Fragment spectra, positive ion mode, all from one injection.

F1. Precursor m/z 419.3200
very strong: 149.0249 [C8H5O3+]
medium: 95.0862 [C7H11+],117.0113,118.0148
Annotation: Likely formula C26H42O4 ([M+H]+, ion C26H43O4+). Class: Benzene and substituted derivatives. It comes off at 54.9 min.
Chance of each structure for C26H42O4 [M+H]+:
0.30 Diisononyl phthalate, CC(C)CCCCCCOC(=O)c1ccccc1C(=O)OCCCCCCC(C)C
0.03 Octyl decyl phthalate, CCCCCCCCCCOC(=O)c1ccccc1C(=O)OCCCCCCCC
0.03 Dinonyl phthalate, CCCCCCCCCOC(=O)c1ccccc1C(=O)OCCCCCCCCC
0.64 none of these

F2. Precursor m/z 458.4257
very strong: 174.1508 [C9H20NO2+],325.3137 [C21H41O2+ (loss of C6H15NO2)],458.4253 [C27H56NO4+ precursor]
strong: 156.1400 [C9H18NO+]
medium: 440.4146 [C27H54NO3+ (loss of H2O)]
Annotation: Likely formula C27H55NO4 ([M+H]+, ion C27H56NO4+). Class: Fatty Acyls. It comes off at 55.1 min.
Chance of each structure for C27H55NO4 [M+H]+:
0.10 CCCCCCCCCCCCCCCCCC(=O)OC(C)CN(CC(C)O)CC(C)O (in silico)
0.90 none of these

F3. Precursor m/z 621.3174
very strong: 621.3143 [C33H51O7P2+ precursor]
strong: 271.2086 [C19H27O+],279.1172,335.1806,433.1585 [C19H31O7P2+ (loss of C14H20)],453.1277 [C21H27O7P2+ (loss of C12H24)],509.1904 [C25H35O7P2+ (loss of C8H16)]
medium: 213.1661 [C16H21+],215.1453 [C15H19O+],223.0542,377.0950 [C15H23O7P2+],565.2524 [C29H43O7P2+ (loss of C4H8)]
weak: 159.0822 [C11H11O+],243.1771 [C17H23O+]
Annotation: Likely formula C33H50O7P2 ([M+H]+, ion C33H51O7P2+). Class: Benzene and substituted derivatives. It comes off at 55.2 min.
Chance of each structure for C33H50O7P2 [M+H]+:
0.30 CC(C)(C)c1ccc(OP2OCC3(CO2)COP(=O)(Oc2ccc(C(C)(C)C)cc2C(C)(C)C)OC3)c(C(C)(C)C)c1
0.04 CC(C)(C)c1ccc(OP2(=O)OCC3(CO2)COP(=O)(c2ccc(C(C)(C)C)cc2C(C)(C)C)OC3)c(C(C)(C)C)c1 (in silico)
0.66 none of these

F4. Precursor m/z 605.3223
very strong: 271.2086 [C19H27O+],279.1174,605.3217 [C33H51O6P2+ precursor]
strong: 215.1453 [C15H19O+],223.0543 [C11H12O3P+],335.1805
medium: 159.0822 [C11H11O+],193.0432,213.1661 [C16H21+],241.0650,243.1769 [C17H23O+],297.1283,343.0895 [C15H21O5P2+],493.1960 [C25H35O6P2+ (loss of C8H16)]
Annotation: Bis (2,4-di-tert-butylphenyl) pentaerythritol diphosphite, CC(C)(C)c1ccc(OP2OCC3(CO2)COP(Oc2ccc(C(C)(C)C)cc2C(C)(C)C)OC3)c(C(C)(C)C)c1 or a close isomer (C33H50O6P2, [M+H]+). Class: Benzene and substituted derivatives. It comes off at 55.2 min.
Chance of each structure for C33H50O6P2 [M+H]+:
0.41 Bis (2,4-di-tert-butylphenyl) pentaerythritol diphosphite, CC(C)(C)c1ccc(OP2OCC3(CO2)COP(Oc2ccc(C(C)(C)C)cc2C(C)(C)C)OC3)c(C(C)(C)C)c1
0.59 none of these

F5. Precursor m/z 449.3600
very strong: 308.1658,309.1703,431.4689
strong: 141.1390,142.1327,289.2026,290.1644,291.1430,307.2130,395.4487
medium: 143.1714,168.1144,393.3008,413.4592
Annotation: Not annotated. It comes off at 55.4 min.

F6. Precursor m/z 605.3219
very strong: 271.2086 [C19H27O+],279.1174,335.1806,605.3217 [C33H51O6P2+ precursor]
strong: 215.1453 [C15H19O+],223.0542 [C11H12O3P+]
medium: 159.0822 [C11H11O+],193.0433,213.1661 [C16H21+],241.0650,243.1769 [C17H23O+],297.1283,343.0892 [C15H21O5P2+],493.1952 [C25H35O6P2+ (loss of C8H16)]
Annotation: Bis (2,4-di-tert-butylphenyl) pentaerythritol diphosphite, CC(C)(C)c1ccc(OP2OCC3(CO2)COP(Oc2ccc(C(C)(C)C)cc2C(C)(C)C)OC3)c(C(C)(C)C)c1 or a close isomer (C33H50O6P2, [M+H]+). Class: Benzene and substituted derivatives. It comes off at 56.2 min.
Chance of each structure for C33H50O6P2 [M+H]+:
0.41 Bis (2,4-di-tert-butylphenyl) pentaerythritol diphosphite, CC(C)(C)c1ccc(OP2OCC3(CO2)COP(Oc2ccc(C(C)(C)C)cc2C(C)(C)C)OC3)c(C(C)(C)C)c1
0.59 none of these

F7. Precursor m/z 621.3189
very strong: 271.2085 [C19H27O+],279.1172,415.1840 [C20H33O5P2+],509.1904 [C25H35O7P2+ (loss of C8H16)]
strong: 215.1453 [C15H19O+],223.0542 [C11H12O3P+],225.0697 [C11H14O3P+],229.1013,239.0856,335.1804,337.1961,433.1585 [C19H31O7P2+ (loss of C14H20)],453.1276 [C21H27O7P2+ (loss of C12H24)]
medium: 565.2466
Annotation: Likely formula C33H50O7P2 ([M+H]+, ion C33H51O7P2+). Class: Benzene and substituted derivatives. It comes off at 56.2 min.
Chance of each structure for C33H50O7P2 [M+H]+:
0.30 CC(C)(C)c1ccc(OP2OCC3(CO2)COP(=O)(Oc2ccc(C(C)(C)C)cc2C(C)(C)C)OC3)c(C(C)(C)C)c1
0.04 CC(C)(C)c1ccc(OP2(=O)OCC3(CO2)COP(=O)(c2ccc(C(C)(C)C)cc2C(C)(C)C)OC3)c(C(C)(C)C)c1 (in silico)
0.66 none of these

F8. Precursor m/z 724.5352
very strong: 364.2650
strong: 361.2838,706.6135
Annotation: The ion is C41H75NO7P+. Class: Glycerophospholipids. It comes off at 56.4 min.

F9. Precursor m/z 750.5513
very strong: 361.2776 [C23H37O3+],387.2934 [C25H39O3+]
strong: 364.2651,390.2809
medium: 91.0553 [C7H7+],93.0709 [C7H9+],95.0866 [C7H11+],107.0867 [C8H11+],119.0868 [C9H11+],121.1025 [C9H13+],133.1026 [C10H13+],203.1815 [C15H23+],266.2868 [C18H36N+],292.3030 [C20H38N+]
Annotation: The ion is C43H77NO7P+. Class: Glycerophospholipids. It comes off at 56.8 min.

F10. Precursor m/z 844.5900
very strong: 184.0753 [C5H15NO4P+],219.1766 [C15H23O+]
strong: 408.2182,676.3670
medium: 163.1143 [C11H15O+],223.1351 [C13H19O3+],352.1539 [C14H27NO7P+],396.1810,458.1925,514.2625 [C25H41NO8P+],570.3233 [C29H49NO8P+],620.2968,732.4268,788.3388
Annotation: Formula only (level 4): ion C49H83NO8P+; adduct uncertain. It comes off at 56.8 min.

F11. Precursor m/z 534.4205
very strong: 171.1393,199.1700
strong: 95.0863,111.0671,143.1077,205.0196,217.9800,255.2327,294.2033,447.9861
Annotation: Unassigned. It comes off at 57.1 min.

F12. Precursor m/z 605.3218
very strong: 271.2086 [C19H27O+],279.1173,605.3217 [C33H51O6P2+ precursor]
strong: 215.1453 [C15H19O+],223.0542 [C11H12O3P+],335.1805
medium: 159.0821 [C11H11O+],193.0432,213.1661 [C16H21+],241.0649,243.1768 [C17H23O+],297.1282,343.0894 [C15H21O5P2+],493.1953 [C25H35O6P2+ (loss of C8H16)]
Annotation: Bis (2,4-di-tert-butylphenyl) pentaerythritol diphosphite, CC(C)(C)c1ccc(OP2OCC3(CO2)COP(Oc2ccc(C(C)(C)C)cc2C(C)(C)C)OC3)c(C(C)(C)C)c1 or a close isomer (C33H50O6P2, [M+H]+). Class: Benzene and substituted derivatives. It comes off at 57.2 min.
Chance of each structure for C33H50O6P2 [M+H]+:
0.41 Bis (2,4-di-tert-butylphenyl) pentaerythritol diphosphite, CC(C)(C)c1ccc(OP2OCC3(CO2)COP(Oc2ccc(C(C)(C)C)cc2C(C)(C)C)OC3)c(C(C)(C)C)c1
0.59 none of these

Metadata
Organism or sample type: Mus musculus
Mass spectrometer: LTQ Orbitrap Velos
Preparation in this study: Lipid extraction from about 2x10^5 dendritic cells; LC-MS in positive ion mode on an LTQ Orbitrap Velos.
Run details: time: 8 h; material: dendritic cells; method: lipidomics, positive mode, LTQ Orbitrap Velos; treatment: mock inoculum
Study: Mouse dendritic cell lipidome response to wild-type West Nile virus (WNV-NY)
